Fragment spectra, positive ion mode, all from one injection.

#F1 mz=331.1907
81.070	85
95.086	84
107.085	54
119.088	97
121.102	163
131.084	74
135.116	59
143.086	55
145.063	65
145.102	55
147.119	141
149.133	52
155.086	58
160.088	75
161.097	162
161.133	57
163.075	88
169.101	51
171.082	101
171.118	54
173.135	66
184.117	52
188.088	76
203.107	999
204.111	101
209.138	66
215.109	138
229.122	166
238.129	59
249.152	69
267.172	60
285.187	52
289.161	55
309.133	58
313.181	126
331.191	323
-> Ion formula C20H27O4+; adduct and structure open. tR 310 s.
Ranked candidates for C20H26O4 [M+H]+: 15-Hydroxy-7-oxodehydroabietic acid, CC(C)(O)c1ccc2c(c1)C(=O)CC1C(C)(C(=O)O)CCCC21C: 0.10; CC1C2=CC(=O)OC2=CC2C1CCC1C(C)(C(=O)O)CCCC21C: 0.03; something else: 0.87
Fragment ions: 81.070: C6H9+; 95.086: C7H11+; 107.085: C8H11+; 121.102: C9H13+; 143.086: C11H11+ loss of C9H16O4; 145.102: C11H13+ loss of C9H14O4; 147.119: C11H15+ loss of C9H12O4; 149.133: C11H17+ loss of C9H10O4; 155.086: C12H11+ loss of C8H16O4; 161.097: C11H13O+ loss of C9H14O3; 161.133: C12H17+ loss of C8H10O4; 163.075: C10H11O2+ loss of C10H16O2; 169.101: C13H13+ loss of C7H14O4; 171.082: C12H11O+ loss of C8H16O3; 171.118: C13H15+ loss of C7H12O4; 203.107: C13H15O2+ loss of C7H12O2; 215.109: C14H15O2+ loss of C6H12O2; 229.122: C15H17O2+ loss of C5H10O2; 249.152: C15H21O3+ loss of C5H6O; 285.187: C19H25O2+ loss of CH2O2; 313.181: C20H25O3+ loss of H2O; 331.191: C20H27O4+ (precursor)

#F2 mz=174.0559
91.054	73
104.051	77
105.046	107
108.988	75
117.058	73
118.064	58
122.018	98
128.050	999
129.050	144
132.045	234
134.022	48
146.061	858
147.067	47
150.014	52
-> Ion formula C10H8NO2+; adduct and structure open. tR 193 s.
Ranked candidates for C10H9NO3 [M+H-H2O]+: (2-oxo-2,3-dihydro-1H-indol-3-yl)acetic acid, O=C(O)CC1C(O)=Nc2ccccc21: 0.30; something else: 0.70
Fragment ions: 91.054: C7H7+ loss of C3HNO2; 104.051: C7H6N+ loss of C3H2O2; 118.064: C8H8N+ loss of C2O2; 128.050: C9H6N+ loss of CH2O2; 132.045: C8H6NO+ loss of C2H2O; 146.061: C9H8NO+ loss of CO

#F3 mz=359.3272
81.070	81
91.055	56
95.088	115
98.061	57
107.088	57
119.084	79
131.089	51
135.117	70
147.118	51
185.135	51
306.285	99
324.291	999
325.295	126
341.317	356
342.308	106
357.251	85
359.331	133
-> Likely formula C20H42N2O3 ([M+H]+, ion C20H43N2O3+). tR 312 s.
Ranked candidates for C20H42N2O3 [M+H]+: NCCCCNC(=O)CCCCCCCCC(O)CCCCCCO (in silico): 0.09; NCCCCNC(=O)CCCCCCCC(O)CCCCCCCO (in silico): 0.07; something else: 0.84
Fragment ions: 81.070: C6H9+; 91.055: C7H7+; 98.061: C5H8NO+; 135.117: C10H15+; 147.118: C11H15+; 324.291: C20H38NO2+ loss of H2O + NH3; 341.317: C20H41N2O2+ loss of H2O; 359.331: C20H43N2O3+ (precursor)

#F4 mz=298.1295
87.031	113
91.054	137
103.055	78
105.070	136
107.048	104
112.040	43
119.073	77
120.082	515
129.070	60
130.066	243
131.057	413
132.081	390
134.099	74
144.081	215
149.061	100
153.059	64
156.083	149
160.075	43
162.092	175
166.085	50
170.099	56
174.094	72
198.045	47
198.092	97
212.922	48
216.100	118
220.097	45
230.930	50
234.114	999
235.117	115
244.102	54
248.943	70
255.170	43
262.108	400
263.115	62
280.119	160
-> Likely formula C14H19NO6 ([M+H]+, ion C14H20NO6+). tR 78 s.
Ranked candidates for C14H19NO6 [M+H]+: O=C(O)C(Cc1ccccc1)NCC1(O)OCC(O)C1O: 0.28; O=CC(NC(Cc1ccccc1)C(=O)O)C(O)C(O)CO (in silico): 0.05; O=C(O)C(Cc1ccccc1)N=CC(O)C(O)C(O)CO (in silico): 0.03; something else: 0.64
Fragment ions: 91.054: C7H7+; 103.055: C8H7+ loss of C6H13NO6; 105.070: C8H9+ loss of C6H11NO6; 112.040: C5H6NO2+ loss of C9H14O4; 120.082: C8H10N+ loss of C6H10O6; 129.070: C10H9+ loss of C4H11NO6; 130.066: C9H8N+ loss of C5H12O6; 132.081: C9H10N+ loss of C5H10O6; 144.081: C10H10N+ loss of C4H10O6; 149.061: C9H9O2+ loss of C5H11NO4; 160.075: C10H10NO+ loss of C4H10O5; 162.092: C10H12NO+ loss of C4H8O5; 198.092: C13H12NO+ loss of CH8O5; 220.097: C12H14NO3+ loss of C2H6O3; 234.114: C13H16NO3+ loss of CH2O2 + H2O; 262.108: C14H16NO4+ loss of 2 H2O; 280.119: C14H18NO5+ loss of H2O

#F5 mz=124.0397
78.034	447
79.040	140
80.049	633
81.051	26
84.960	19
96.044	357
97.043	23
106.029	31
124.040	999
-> Ion formula C6H6NO2+; adduct and structure open. tR 24 s.
Fragment ions: 78.034: C5H4N+ loss of CH2O2; 80.049: C5H6N+ loss of CO2; 96.044: C5H6NO+ loss of CO; 106.029: C6H4NO+ loss of H2O; 124.040: C6H6NO2+ (precursor)

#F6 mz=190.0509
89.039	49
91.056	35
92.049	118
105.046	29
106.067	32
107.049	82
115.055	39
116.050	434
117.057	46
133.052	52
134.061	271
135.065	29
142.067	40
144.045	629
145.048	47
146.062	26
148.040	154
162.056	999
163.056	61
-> Ion formula C10H8NO3+; adduct and structure open. tR 172 s.
Fragment ions: 89.039: C7H5+ loss of C3H3NO3; 92.049: C6H6N+ loss of C4H2O3; 107.049: C7H7O+ loss of C3HNO2; 116.050: C8H6N+ loss of C2H2O3; 134.061: C8H8NO+ loss of C2O2; 144.045: C9H6NO+ loss of CH2O2; 148.040: C8H6NO2+ loss of C2H2O; 162.056: C9H8NO2+ loss of CO

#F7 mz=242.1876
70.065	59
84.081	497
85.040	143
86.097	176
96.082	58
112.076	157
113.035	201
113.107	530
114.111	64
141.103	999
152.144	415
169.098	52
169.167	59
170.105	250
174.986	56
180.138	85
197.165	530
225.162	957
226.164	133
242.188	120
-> Likely formula C12H23N3O2 ([M+H]+, ion C12H24N3O2+). tR 123 s.
Ranked candidates for C12H23N3O2 [M+H]+: 3-(4-aminobutyl)-6-(2-methylpropyl)piperazine-2,5-dione, CC(C)CC1NC(=O)C(CCCCN)NC1=O: 0.27; 3-(4-aminobutyl)-6-[(2S)-butan-2-yl]piperazine-2,5-dione, CCC(C)C1NC(=O)C(CCCCN)NC1=O (in silico): 0.08; something else: 0.65
Fragment ions: 70.065: C4H8N+ loss of C8H16N2O2; 84.081: C5H10N+ loss of C7H14N2O2; 85.040: C3H5N2O+ loss of C9H19NO; 86.097: C5H12N+ loss of C7H12N2O2; 96.082: C6H10N+ loss of C6H14N2O2; 112.076: C6H10NO+ loss of C6H14N2O; 113.035: C4H5N2O2+ loss of C8H19N; 113.107: C6H13N2+ loss of C6H11NO2; 141.103: C7H13N2O+ loss of C5H11NO; 152.144: C10H18N+ loss of C2H6N2O2; 169.098: C8H13N2O2+ loss of C4H11N; 180.138: C11H18NO+ loss of CH6N2O; 197.165: C11H21N2O+ loss of CH3NO; 225.162: C12H21N2O2+ loss of NH3; 242.188: C12H24N3O2+ (precursor)

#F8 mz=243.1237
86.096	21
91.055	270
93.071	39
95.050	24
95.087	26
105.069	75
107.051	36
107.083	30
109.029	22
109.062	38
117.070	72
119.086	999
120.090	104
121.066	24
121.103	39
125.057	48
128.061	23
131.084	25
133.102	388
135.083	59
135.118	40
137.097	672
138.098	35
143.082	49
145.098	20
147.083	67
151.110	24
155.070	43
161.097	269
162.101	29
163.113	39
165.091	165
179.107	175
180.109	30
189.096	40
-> Likely formula C12H18O5 ([M+H]+, ion C12H19O5+). tR 207 s.
Fragment ions: 91.055: C7H7+ loss of C5H12O5; 117.070: C9H9+ loss of C3H10O5; 119.086: C9H11+ loss of C3H8O5; 133.102: C10H13+ loss of C2H6O5; 135.118: C10H15+ loss of C2H4O5; 137.097: C9H13O+ loss of C3H6O4; 155.070: C8H11O3+ loss of C4H8O2; 161.097: C11H13O+ loss of CH6O4; 165.091: C10H13O2+ loss of C2H6O3; 179.107: C11H15O2+ loss of CH2O2 + H2O

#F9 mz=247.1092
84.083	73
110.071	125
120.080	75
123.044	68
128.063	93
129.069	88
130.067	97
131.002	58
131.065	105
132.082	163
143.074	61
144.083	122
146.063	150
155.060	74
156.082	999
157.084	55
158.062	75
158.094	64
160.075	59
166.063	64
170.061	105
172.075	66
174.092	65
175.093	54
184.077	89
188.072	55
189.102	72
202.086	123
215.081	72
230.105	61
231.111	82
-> Likely formula C13H14N2O3 ([M+H]+, ion C13H15N2O3+). tR 163 s.
Ranked candidates for C13H14N2O3 [M+H]+: O=C(O)C1Cc2c([nH]c3ccccc23)C(CO)N1: 0.38; 3-(2-acetyl-1H-indol-3-yl)-2-aminopropanoic acid, CC(=O)c1[nH]c2ccccc2c1CC(N)C(=O)O: 0.04; 3-(3-acetylindol-3-yl)-2-aminopropanoic acid, CC(=O)C1(CC(N)C(=O)O)C=Nc2ccccc21: 0.03; something else: 0.55
Fragment ions: 120.080: C8H10N+ loss of C5H5NO3; 123.044: C7H7O2+ loss of C6H8N2O; 130.067: C9H8N+ loss of C4H7NO3; 132.082: C9H10N+ loss of C4H5NO3; 156.082: C11H10N+ loss of C2H5NO3; 158.062: C10H8NO+ loss of C3H7NO2; 160.075: C10H10NO+ loss of C3H5NO2; 170.061: C11H8NO+ loss of C2H7NO2; 172.075: C11H10NO+ loss of C2H5NO2; 174.092: C11H12NO+ loss of C2H3NO2; 184.077: C12H10NO+ loss of CH5NO2; 188.072: C11H10NO2+ loss of C2H5NO; 189.102: C11H13N2O+ loss of C2H2O2; 202.086: C12H12NO2+ loss of CH3NO; 215.081: C12H11N2O2+ loss of CH4O

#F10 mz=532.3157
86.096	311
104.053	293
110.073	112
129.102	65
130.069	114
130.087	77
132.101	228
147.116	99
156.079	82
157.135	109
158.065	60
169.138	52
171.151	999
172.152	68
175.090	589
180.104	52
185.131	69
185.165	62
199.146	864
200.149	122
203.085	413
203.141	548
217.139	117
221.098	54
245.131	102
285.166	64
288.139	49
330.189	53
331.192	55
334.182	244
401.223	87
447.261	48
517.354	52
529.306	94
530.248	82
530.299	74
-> Likely formula C24H45N5O6S ([M+H]+, ion C24H46N5O6S+). Class: Carboxylic acids and derivatives. tR 252 s.
Fragment ions: 86.096: C5H12N+; 104.053: C4H10NS+; 129.102: C6H13N2O+; 130.069: C6H12NS+; 130.087: C6H12NO2+; 157.135: C8H17N2O+; 158.065: C7H12NOS+; 171.151: C9H19N2O+; 175.090: C7H15N2OS+; 180.104: C10H14NO2+; 185.131: C9H17N2O2+; 185.165: C10H21N2O+; 199.146: C10H19N2O2+; 203.141: C9H19N2O3+; 217.139: C10H21N2OS+; 334.182: C14H28N3O4S+ loss of C10H18N2O2; 401.223: C18H33N4O4S+ loss of C6H13NO2

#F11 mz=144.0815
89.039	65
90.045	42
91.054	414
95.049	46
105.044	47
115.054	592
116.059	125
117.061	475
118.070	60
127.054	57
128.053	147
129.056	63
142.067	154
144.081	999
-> Ion formula C10H10N+; adduct and structure open. tR 153 s.
Fragment ions: 89.039: C7H5+ loss of C3H5N; 91.054: C7H7+ loss of C3H3N; 115.054: C9H7+ loss of CH3N; 127.054: C10H7+ loss of NH3; 144.081: C10H10N+ (precursor)

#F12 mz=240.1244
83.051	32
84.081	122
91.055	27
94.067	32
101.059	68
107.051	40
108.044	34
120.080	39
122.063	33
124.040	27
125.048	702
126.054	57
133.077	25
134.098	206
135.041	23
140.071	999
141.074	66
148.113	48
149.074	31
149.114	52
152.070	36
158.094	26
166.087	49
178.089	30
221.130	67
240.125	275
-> Likely formula C12H17NO4 ([M+H]+, ion C12H18NO4+). tR 164 s.
Fragment ions: 84.081: C5H10N+ loss of C7H8O4; 134.098: C9H12N+ loss of C3H6O4; 140.071: C7H10NO2+ loss of C5H8O2; 148.113: C10H14N+ loss of C2H4O4; 166.087: C9H12NO2+ loss of C3H6O2; 240.125: C12H18NO4+ (precursor)

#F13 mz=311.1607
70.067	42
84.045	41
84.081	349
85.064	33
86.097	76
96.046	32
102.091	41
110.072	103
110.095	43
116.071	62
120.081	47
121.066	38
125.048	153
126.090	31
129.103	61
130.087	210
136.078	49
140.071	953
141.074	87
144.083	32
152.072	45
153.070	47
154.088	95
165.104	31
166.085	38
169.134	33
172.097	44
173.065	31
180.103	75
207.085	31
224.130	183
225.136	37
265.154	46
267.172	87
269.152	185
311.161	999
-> Likely formula C15H22N2O5 ([M+H]+, ion C15H23N2O5+). tR 160 s.
Ranked candidates for C15H22N2O5 [M+H]+: COc1cn(CCCCC(NC(C)=O)C(=O)O)c(C)cc1=O (in silico): 0.07; CCc1c(O)c(=O)ccn1CCCCC(NC(C)=O)C(=O)O (in silico): 0.03; something else: 0.90
Fragment ions: 84.045: C4H6NO+; 84.081: C5H10N+; 86.097: C5H12N+; 102.091: C5H12NO+; 116.071: C5H10NO2+ loss of C10H13NO3; 120.081: C8H10N+ loss of C7H13NO5; 129.103: C6H13N2O+ loss of C9H10O4; 130.087: C6H12NO2+ loss of C9H11NO3; 140.071: C7H10NO2+ loss of C8H13NO3; 152.072: C8H10NO2+ loss of C7H13NO3; 153.070: C12H9+ loss of C3H14N2O5; 154.088: C8H12NO2+ loss of C7H11NO3; 172.097: C8H14NO3+ loss of C7H9NO2; 180.103: C10H14NO2+ loss of C5H9NO3; 224.130: C12H18NO3+ loss of C3H5NO2; 265.154: C14H21N2O3+ loss of CH2O2; 267.172: C14H23N2O3+ loss of CO2; 269.152: C13H21N2O4+ loss of C2H2O; 311.161: C15H23N2O5+ (precursor)

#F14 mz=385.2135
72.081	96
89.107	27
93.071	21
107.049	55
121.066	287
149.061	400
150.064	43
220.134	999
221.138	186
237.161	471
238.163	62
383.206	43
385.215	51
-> Ion formula C22H29N2O4+; adduct and structure open. tR 247 s.
Fragment ions: 72.081: C4H10N+; 107.049: C7H7O+; 121.066: C8H9O+; 149.061: C9H9O2+; 220.134: C13H18NO2+ loss of C9H11NO2; 237.161: C13H21N2O2+ loss of C9H8O2; 385.215: C22H29N2O4+ (precursor)

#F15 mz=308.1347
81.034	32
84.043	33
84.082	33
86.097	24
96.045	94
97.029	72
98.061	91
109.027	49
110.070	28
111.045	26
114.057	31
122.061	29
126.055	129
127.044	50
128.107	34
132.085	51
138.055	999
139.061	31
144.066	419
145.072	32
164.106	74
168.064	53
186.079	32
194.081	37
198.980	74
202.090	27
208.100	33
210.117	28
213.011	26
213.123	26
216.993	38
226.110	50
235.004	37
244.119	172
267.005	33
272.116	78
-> Likely formula C12H21NO8 ([M+H]+, ion C12H22NO8+). tR 36 s.
Fragment ions: 96.045: C5H6NO+; 97.029: C5H5O2+; 98.061: C5H8NO+; 126.055: C6H8NO2+ loss of C6H14O6; 138.055: C7H8NO2+ loss of C5H14O6; 144.066: C6H10NO3+ loss of C6H12O5; 226.110: C11H16NO4+ loss of CH6O4; 244.119: C11H18NO5+ loss of CH2O2 + H2O; 272.116: C12H18NO6+ loss of 2 H2O

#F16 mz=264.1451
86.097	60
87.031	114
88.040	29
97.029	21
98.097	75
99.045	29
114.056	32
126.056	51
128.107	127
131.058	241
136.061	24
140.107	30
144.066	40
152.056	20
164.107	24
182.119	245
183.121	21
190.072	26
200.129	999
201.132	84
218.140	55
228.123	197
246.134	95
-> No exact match. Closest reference: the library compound, CC(C)(C)C(N)C(=O)OCC(=O)C(O)C(O)C(O)CO ([M+H]+ 294.1547), shifted by -30.0106 (-CH2O). (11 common, 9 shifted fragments) Likely C11H21NO6, observed as [M+H]+. The link is tentative. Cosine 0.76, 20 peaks. tR 37 s.
Fragment ions: 86.097: C5H12N+ loss of C6H10O6; 97.029: C5H5O2+ loss of C6H17NO4; 98.097: C6H12N+ loss of C5H10O6; 126.056: C6H8NO2+ loss of C5H14O4; 128.107: C7H14NO+ loss of C4H8O5; 140.107: C8H14NO+ loss of C3H8O5; 164.107: C10H14NO+ loss of CH8O5; 182.119: C10H16NO2+ loss of CH6O4; 200.129: C10H18NO3+ loss of CH2O2 + H2O; 218.140: C10H20NO4+ loss of CH2O2; 228.123: C11H18NO4+ loss of 2 H2O; 246.134: C11H20NO5+ loss of H2O

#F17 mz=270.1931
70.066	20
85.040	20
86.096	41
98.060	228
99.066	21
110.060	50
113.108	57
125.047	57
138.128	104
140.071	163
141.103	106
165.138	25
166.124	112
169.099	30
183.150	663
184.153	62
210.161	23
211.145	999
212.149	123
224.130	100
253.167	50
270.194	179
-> Likely formula C12H23N5O2 ([M+H]+, ion C12H24N5O2+). tR 154 s.
Ranked candidates for C12H23N5O2 [M+H]+: cyclo(L-Leu-Arg), CC(C)CC1NC(=O)C(CCCNC(=N)N)NC1=O: 0.44; CCC(C)C1NC(=O)C(CCCNC(=N)N)NC1=O (in silico): 0.07; something else: 0.49
Fragment ions: 86.096: C5H12N+ loss of C7H12N4O2; 98.060: C5H8NO+ loss of C7H16N4O; 110.060: C6H8NO+ loss of C6H16N4O; 113.108: C6H13N2+ loss of C6H11N3O2; 138.128: C9H16N+ loss of C3H8N4O2; 140.071: C7H10NO2+ loss of C5H14N4; 141.103: C7H13N2O+ loss of C5H11N3O; 166.124: C10H16NO+ loss of C2H8N4O; 183.150: C10H19N2O+ loss of C2H5N3O; 211.145: C11H19N2O2+ loss of CH5N3; 253.167: C12H21N4O2+ loss of NH3; 270.194: C12H24N5O2+ (precursor)

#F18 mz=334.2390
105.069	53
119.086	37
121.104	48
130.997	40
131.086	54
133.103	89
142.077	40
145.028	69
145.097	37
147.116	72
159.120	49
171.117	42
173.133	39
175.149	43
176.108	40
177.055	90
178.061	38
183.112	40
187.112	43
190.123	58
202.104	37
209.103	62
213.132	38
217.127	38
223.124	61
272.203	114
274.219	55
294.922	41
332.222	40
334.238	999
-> Ion formula C20H32NO3+; adduct and structure open. tR 273 s.
Fragment ions: 105.069: C8H9+; 119.086: C9H11+; 131.086: C10H11+; 133.103: C10H13+; 145.028: C9H5O2+ loss of C11H27NO; 171.117: C13H15+ loss of C7H17NO3; 173.133: C13H17+ loss of C7H15NO3; 175.149: C13H19+ loss of C7H13NO3; 176.108: C11H14NO+ loss of C9H18O2; 177.055: C10H9O3+ loss of C10H23N; 187.112: C13H15O+ loss of C7H17NO2; 190.123: C12H16NO+ loss of C8H16O2; 272.203: C18H26NO+ loss of C2H6O2; 274.219: C18H28NO+ loss of C2H4O2; 334.238: C20H32NO3+ (precursor)

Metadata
Organism: Mus musculus
Instrument: maXis
Preparation in this study: C18 reversed-phase UHPLC, Bruker maXis Impact QTOF, positive polarity LC-MS/MS.
Method: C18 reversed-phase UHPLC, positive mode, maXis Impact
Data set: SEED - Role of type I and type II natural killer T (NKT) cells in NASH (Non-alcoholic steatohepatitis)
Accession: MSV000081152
